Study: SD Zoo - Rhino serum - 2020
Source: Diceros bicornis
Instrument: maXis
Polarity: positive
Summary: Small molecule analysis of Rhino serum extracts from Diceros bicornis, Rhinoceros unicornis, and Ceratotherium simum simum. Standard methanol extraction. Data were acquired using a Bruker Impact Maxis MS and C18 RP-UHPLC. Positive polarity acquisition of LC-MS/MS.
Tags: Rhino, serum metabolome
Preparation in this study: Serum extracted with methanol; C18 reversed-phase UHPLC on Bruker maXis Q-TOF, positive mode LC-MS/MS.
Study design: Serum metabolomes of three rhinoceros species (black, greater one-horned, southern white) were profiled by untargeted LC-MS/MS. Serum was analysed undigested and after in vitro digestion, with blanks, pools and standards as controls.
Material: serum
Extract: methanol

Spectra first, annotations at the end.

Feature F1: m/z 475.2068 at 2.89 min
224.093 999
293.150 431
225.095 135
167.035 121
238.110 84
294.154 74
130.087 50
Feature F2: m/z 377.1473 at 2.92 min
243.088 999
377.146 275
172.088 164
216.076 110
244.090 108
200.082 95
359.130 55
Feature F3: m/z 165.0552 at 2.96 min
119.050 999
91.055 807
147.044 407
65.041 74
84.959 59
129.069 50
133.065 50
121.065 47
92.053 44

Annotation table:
F1 (475.2068): Not annotated.
F2 (377.1473): C17H20N4O6, [M+H]+: Riboflavin or an isomer (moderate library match). Cc1cc2nc3c(O)nc(=O)nc-3n(CC(O)C(O)C(O)CO)c2cc1C. Belongs to Organoheterocyclic compounds > Pteridines and derivatives.
F3 (165.0552): Fragments: 119.050 C8H7O+, 91.055 C7H7+. The ion is C9H9O3+. Likely class: Cinnamic acids and derivatives.
